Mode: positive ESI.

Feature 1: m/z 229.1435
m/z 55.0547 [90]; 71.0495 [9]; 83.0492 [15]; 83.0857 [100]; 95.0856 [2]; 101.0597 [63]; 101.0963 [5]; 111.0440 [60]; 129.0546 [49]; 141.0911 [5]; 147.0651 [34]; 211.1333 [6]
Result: Composition C12H21O4+; not identified further. Eluted at 336 s.

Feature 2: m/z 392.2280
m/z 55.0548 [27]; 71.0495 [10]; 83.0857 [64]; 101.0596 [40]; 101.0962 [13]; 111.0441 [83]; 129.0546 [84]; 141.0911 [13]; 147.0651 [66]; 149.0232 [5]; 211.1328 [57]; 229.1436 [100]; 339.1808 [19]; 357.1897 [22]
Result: Main product ions: 229.1436 C12H21O4+, 211.1328 C12H19O3+, 147.0651 C6H11O4+, 129.0546 C6H9O3+, 111.0441 C6H7O2+, 83.0857 C6H11+. Ion C18H34NO8+, likely [M+NH4]+ of C18H30O8; structure open. Eluted at 337 s.
Candidates for C18H30O8 [M+NH4]+, with the chance of each: 6-[6-(5-carboxypentanoyloxy)hexoxy]-6-oxohexanoic acid, O=C(O)CCCCC(=O)OCCCCCCOC(=O)CCCCC(=O)O (16%) | 6-[4-(5-carboxypentanoyloxy)hexoxy]-6-oxohexanoic acid, CCC(CCCOC(=O)CCCCC(=O)O)OC(=O)CCCCC(=O)O (4%) | CC(CCCOC(=O)CCCCC(=O)O)COC(=O)CCCCC(=O)O (4%) | 6-[5-(5-carboxypentanoyloxy)hexoxy]-6-oxohexanoic acid, CC(CCCCOC(=O)CCCCC(=O)O)OC(=O)CCCCC(=O)O (4%) | CC(CCOC(=O)CCCCC(=O)O)CCOC(=O)CCCCC(=O)O (3%) | not listed (69%)

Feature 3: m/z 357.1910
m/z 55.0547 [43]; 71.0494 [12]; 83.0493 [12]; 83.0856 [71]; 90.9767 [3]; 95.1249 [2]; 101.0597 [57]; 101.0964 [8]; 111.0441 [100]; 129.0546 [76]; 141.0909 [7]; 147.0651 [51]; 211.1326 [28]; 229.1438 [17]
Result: Composition C18H29O7+; not identified further. Eluted at 337 s.

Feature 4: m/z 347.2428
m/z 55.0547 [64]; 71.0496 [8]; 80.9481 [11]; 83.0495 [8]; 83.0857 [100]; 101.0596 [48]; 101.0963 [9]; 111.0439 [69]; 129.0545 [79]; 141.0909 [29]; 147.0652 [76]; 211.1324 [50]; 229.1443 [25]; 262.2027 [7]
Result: Ion C18H35O6+, likely [M+H]+ of C18H34O6; structure open. Class: Fatty Acyls. Eluted at 342 s.
Candidates for C18H34O6 [M+H]+, with the chance of each: bis(3-hydroxyhexyl) hexanedioate, CCCC(O)CCOC(=O)CCCCC(=O)OCCC(O)CCC (29%) | bis(4-hydroxyhexyl) hexanedioate, CCC(O)CCCOC(=O)CCCCC(=O)OCCCC(O)CC (14%) | bis(6-hydroxyhexyl) hexanedioate, O=C(CCCCC(=O)OCCCCCCO)OCCCCCCO (5%) | bis(5-hydroxyhexyl) hexanedioate, CC(O)CCCCOC(=O)CCCCC(=O)OCCCCC(C)O (4%) | bis(5-hydroxy-3-methylpentyl) hexanedioate, CC(CCO)CCOC(=O)CCCCC(=O)OCCC(C)CCO (3%) | not listed (45%)

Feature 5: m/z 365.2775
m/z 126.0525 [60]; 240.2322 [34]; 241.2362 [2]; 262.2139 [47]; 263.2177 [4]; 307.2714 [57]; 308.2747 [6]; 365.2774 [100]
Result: Lauramidopropyl betaine, CCCCCCCCCCCC(=O)NCCC[N+](C)(C)CC(=O)[O-] or a close isomer (C19H38N2O3, [M+Na]+). Class: Carboxylic acids and derivatives. Eluted at 350 s.
Candidates for C19H38N2O3 [M+Na]+, with the chance of each: Lauramidopropyl betaine, CCCCCCCCCCCC(=O)NCCC[N+](C)(C)CC(=O)[O-] (94%) | not listed (6%)

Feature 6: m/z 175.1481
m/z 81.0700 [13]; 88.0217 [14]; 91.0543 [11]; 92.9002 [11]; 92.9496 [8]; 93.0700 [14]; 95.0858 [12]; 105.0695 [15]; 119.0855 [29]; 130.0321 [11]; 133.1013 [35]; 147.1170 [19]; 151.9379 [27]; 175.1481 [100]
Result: Composition C13H19+; not identified further. Eluted at 352 s.

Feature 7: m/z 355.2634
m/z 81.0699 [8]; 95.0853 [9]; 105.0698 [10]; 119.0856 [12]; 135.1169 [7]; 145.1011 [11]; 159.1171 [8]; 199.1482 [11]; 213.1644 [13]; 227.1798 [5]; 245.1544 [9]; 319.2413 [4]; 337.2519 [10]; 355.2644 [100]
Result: Assigned ions: 213.1644 C16H21+, 199.1482 C15H19+, 145.1011 C11H13+, 119.0856 C9H11+. Composition C24H35O2+; not identified further. Class: Steroids and steroid derivatives. Eluted at 363 s.

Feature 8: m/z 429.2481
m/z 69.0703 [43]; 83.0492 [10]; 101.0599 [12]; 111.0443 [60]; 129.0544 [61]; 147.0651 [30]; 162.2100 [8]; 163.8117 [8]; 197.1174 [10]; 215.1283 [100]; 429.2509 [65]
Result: Assigned ions: 215.1283 C11H19O4+, 129.0544 C6H9O3+, 111.0443 C6H7O2+, 69.0703 C5H9+. Composition C22H37O8+; not identified further. Eluted at 368 s.

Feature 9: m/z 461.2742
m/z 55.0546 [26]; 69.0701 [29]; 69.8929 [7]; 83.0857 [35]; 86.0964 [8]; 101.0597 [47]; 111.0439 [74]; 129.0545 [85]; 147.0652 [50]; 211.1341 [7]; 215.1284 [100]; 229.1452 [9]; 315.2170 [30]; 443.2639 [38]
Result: Main product ions: 443.2639 C23H39O8+, 215.1284 C11H19O4+, 147.0652 C6H11O4+, 129.0545 C6H9O3+, 111.0439 C6H7O2+, 101.0597 C5H9O2+. Ion C23H41O9+, likely [M+H]+ of C23H40O9; structure open. Eluted at 370 s.

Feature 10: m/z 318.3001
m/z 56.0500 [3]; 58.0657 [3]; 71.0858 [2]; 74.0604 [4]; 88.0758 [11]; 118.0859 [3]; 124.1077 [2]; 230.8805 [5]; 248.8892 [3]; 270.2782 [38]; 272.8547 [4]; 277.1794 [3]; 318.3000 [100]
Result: Peaks explained: 270.2782 C17H36NO+, 88.0758 C4H10NO+. Composition C18H40NO3+; not identified further. Eluted at 379 s.
Candidates for C18H39NO3 [M+H]+, with the chance of each: N,N-bis(2-hydroxyethyl)tetradecan-1-amine oxide, CCCCCCCCCCCCCC[N+]([O-])(CCO)CCO (26%) | not listed (74%)

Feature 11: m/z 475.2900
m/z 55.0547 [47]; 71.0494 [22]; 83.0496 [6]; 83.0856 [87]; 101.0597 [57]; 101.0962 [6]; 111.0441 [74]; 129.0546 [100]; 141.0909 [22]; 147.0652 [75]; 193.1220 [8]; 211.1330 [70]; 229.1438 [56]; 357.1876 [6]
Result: Ion C24H43O9+, likely [M+H]+ of C24H42O9; structure open. Eluted at 381 s.
Candidates for C24H42O9 [M+H]+, with the chance of each: O=C(O)CCCCC(=O)OCCCCCCOC(=O)CCCCC(=O)OCCCCCCO (in silico) (12%) | not listed (88%)

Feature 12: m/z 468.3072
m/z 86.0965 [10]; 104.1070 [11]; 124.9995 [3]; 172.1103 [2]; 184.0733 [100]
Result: Main product ions: 184.0733 C5H15NO4P+, 104.1070 C5H14NO+, 86.0965 C5H12N+. Fragments are those of a lysophosphatidylcholine. Mass fits LPC 14:0, C22H46NO7P, as [M+H]+. The spectrum gives chain length, not branching or attachment site. Eluted at 384 s.

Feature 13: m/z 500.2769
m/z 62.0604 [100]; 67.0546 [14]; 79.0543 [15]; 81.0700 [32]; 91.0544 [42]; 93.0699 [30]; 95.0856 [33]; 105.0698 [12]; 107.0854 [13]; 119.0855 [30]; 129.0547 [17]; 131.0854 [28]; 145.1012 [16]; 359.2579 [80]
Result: LPE 20:5, C25H42NO7P, [M+H]+; lysophosphatidylethanolamine by its class-specific fragments. Eluted at 394 s.

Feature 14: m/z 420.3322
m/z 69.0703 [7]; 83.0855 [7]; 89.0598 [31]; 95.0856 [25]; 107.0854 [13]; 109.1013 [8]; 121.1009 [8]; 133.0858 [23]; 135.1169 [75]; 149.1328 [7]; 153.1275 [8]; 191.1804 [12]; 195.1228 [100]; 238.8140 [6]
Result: Peaks explained: 195.1228 C8H19O5+, 135.1169 C10H15+, 95.0856 C7H11+. Ion C22H46NO6+, likely [M+NH4]+ of C22H42O6; structure open. Eluted at 396 s.

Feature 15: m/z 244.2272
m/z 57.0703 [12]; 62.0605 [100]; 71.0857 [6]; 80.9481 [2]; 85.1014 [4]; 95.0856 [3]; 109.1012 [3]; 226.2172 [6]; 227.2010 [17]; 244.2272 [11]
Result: Level 2: N-lauroylethanolamine | C14H29NO2 | [M+H]+ | CCCCCCCCCCCC(=O)NCCO Chain, branch and double-bond positions are not determined. Compound class: Organic nitrogen compounds / Organonitrogen compounds. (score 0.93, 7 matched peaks). Eluted at 397 s.

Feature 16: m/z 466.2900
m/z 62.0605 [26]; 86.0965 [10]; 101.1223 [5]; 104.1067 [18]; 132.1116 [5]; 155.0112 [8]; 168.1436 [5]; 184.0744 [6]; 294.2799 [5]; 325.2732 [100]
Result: Main product ions: 325.2732 C20H37O3+, 104.1067 C5H14NO+, 62.0605 C2H8NO+. Composition C22H45NO7P+; not identified further. Class: Glycerophospholipids. Eluted at 411 s.

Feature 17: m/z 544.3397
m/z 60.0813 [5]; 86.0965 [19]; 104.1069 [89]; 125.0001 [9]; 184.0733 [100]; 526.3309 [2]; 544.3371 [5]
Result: LPC 20:4, C28H50NO7P, [M+H]+; lysophosphatidylcholine by its class-specific fragments. The chain is known only by its carbons and double bonds. Eluted at 411 s.

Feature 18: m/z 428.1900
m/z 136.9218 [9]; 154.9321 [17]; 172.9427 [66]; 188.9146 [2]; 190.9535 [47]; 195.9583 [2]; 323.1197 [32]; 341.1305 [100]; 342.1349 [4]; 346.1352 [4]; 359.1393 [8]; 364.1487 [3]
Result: No confident match or formula. Eluted at 414 s.

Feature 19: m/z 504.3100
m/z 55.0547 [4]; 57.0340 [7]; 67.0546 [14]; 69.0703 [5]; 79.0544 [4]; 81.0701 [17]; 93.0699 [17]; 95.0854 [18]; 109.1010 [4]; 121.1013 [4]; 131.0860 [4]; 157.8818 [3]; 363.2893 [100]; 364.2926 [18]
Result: Assigned ions: 363.2893 C23H39O3+, 95.0854 C7H11+. Level 3: LPE 20:3 | C25H46NO7P | [M+H]+. The chain is known only by its carbons and double bonds. Eluted at 415 s.

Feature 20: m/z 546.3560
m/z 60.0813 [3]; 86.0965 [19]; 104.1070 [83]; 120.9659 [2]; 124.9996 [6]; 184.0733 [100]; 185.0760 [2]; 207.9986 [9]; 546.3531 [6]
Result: lysophosphatidylcholine; LPC 20:3; C28H52NO7P; [M+H]+. Double-bond position and branching are not determined. Eluted at 423 s.

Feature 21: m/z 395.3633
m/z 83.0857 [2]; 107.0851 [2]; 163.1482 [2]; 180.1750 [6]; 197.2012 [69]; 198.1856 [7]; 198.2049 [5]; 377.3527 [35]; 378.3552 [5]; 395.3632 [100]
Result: Fragments: 377.3527 C24H45N2O+, 198.1856 C12H24NO+, 197.2012 C12H25N2+, 180.1750 C12H22N+. Tentative composition C24H47N2O2+. Eluted at 424 s.

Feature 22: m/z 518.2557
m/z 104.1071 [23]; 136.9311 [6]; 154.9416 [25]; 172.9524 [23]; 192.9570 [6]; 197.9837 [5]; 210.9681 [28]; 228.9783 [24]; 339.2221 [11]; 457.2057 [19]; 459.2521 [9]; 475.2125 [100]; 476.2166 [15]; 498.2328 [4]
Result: Unknown. Eluted at 426 s.

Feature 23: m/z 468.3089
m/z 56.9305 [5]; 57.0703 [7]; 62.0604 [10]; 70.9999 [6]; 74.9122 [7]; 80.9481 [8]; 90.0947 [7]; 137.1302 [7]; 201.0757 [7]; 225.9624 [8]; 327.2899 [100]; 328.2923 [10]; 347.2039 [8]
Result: LPE 17:0, C22H46NO7P, [M+H]+; lysophosphatidylethanolamine by its class-specific fragments. The spectrum gives chain length, not branching or attachment site. Eluted at 428 s.

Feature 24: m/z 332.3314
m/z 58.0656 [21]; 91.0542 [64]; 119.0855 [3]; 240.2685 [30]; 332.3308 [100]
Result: Composition C23H42N+; not identified further. Class: Benzene and substituted derivatives. Eluted at 428 s.

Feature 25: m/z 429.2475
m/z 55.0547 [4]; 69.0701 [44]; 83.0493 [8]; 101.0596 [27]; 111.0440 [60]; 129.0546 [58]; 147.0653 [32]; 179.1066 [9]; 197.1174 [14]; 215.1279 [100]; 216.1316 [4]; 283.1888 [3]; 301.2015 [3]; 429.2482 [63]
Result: Composition C22H37O8+; not identified further. Eluted at 436 s.

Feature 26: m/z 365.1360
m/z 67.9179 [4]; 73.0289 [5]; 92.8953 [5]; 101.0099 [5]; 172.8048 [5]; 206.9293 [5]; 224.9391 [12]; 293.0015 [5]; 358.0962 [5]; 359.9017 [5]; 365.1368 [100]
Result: No annotation. Eluted at 438 s.

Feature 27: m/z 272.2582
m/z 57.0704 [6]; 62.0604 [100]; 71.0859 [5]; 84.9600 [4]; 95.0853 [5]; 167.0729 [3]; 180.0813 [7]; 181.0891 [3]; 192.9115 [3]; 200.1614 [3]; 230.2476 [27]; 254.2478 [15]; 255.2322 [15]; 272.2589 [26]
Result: Fragments: 230.2476 C14H32NO+, 62.0604 C2H8NO+. Fragments are those of a N-acylethanolamine. Mass fits NAE 14:0, C16H33NO2, as [M+H]+. The spectrum gives chain length, not branching or attachment site. Eluted at 439 s.

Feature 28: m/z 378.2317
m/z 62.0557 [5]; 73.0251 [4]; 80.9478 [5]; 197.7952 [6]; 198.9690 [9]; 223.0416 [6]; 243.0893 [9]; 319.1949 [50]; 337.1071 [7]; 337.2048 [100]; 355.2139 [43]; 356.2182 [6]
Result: Unassigned. Eluted at 444 s.

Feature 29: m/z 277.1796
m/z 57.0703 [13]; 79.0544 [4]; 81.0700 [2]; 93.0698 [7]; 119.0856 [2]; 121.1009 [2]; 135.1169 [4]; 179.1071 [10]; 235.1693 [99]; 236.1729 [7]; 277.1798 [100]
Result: Composition C17H25O3+; not identified further. Eluted at 446 s.

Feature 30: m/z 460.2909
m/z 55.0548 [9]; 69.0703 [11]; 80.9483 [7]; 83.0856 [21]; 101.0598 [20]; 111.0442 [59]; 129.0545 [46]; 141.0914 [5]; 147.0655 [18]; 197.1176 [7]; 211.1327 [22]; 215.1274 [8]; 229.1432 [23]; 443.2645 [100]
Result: Ion C23H42NO8+, likely [M+NH4]+ of C23H38O8; structure open. Eluted at 446 s.
Candidates for C23H38O8 [M+NH4]+, with the chance of each: CC1(C)COC(=O)CCCCC(=O)OCCCCCCOC(=O)CCCCC(=O)OC1 (26%) | CC1(C)CCOC(=O)CCCCC(=O)OCC(C)(C)COC(=O)CCCCC(=O)OC1 (in silico) (12%) | not listed (62%)

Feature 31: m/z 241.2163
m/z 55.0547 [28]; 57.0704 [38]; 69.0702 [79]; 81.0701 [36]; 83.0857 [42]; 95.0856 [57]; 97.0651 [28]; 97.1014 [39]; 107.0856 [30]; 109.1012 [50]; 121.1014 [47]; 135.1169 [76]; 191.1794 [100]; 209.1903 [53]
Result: Fragment formulas: 209.1903 C14H25O+, 191.1794 C14H23+, 121.1014 C9H13+, 109.1012 C8H13+, 95.0856 C7H11+, 69.0702 C5H9+. Ion C15H29O2+, likely [M+H]+ of C15H28O2; structure open. Class: Fatty Acyls. Eluted at 453 s.

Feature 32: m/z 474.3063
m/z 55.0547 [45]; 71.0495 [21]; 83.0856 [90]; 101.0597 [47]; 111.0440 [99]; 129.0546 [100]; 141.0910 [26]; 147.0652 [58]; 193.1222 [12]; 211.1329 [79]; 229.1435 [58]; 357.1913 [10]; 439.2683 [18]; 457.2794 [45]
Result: Fragment formulas: 129.0546 C6H9O3+, 111.0440 C6H7O2+. Composition C24H44NO8+; not identified further. Eluted at 454 s.

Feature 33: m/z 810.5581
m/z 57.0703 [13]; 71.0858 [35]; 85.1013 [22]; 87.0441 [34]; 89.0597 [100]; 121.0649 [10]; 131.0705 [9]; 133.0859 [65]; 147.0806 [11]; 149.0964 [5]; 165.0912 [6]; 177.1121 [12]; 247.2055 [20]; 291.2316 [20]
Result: Peaks explained: 133.0859 C6H13O3+, 89.0597 C4H9O2+, 87.0441 C4H7O2+, 71.0858 C5H11+. Ion C41H80NO14+, likely [M+NH4]+ of C41H76O14; structure open. Class: Phenol ethers. Eluted at 456 s.
Candidates for C41H76O14 [M+NH4]+, with the chance of each: CCCCCCCCCc1ccc(OCCOCCOCCOCCOCCOCCOCCOCCOCCOCCOCCOCCOCCO)cc1 (46%) | CCCCCCC(C)(C)c1ccc(OCCOCCOCCOCCOCCOCCOCCOCCOCCOCCOCCOCCOCCO)cc1 (7%) | CCC(C)CCC(CC)c1ccc(OCCOCCOCCOCCOCCOCCOCCOCCOCCOCCOCCOCCOCCO)cc1 (5%) | CCCCCC(C)(CC)c1ccc(OCCOCCOCCOCCOCCOCCOCCOCCOCCOCCOCCOCCOCCO)cc1 (4%) | not listed (38%)

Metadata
Source given for the study: food fermentation metagenome
MS platform: Q Exactive
Preparation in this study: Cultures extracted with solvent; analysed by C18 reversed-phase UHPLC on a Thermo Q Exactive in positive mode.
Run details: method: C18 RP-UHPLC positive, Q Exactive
Study: cheese cultures - Jan 2018
Tags: cheese, bacteria, fungi, untargeted
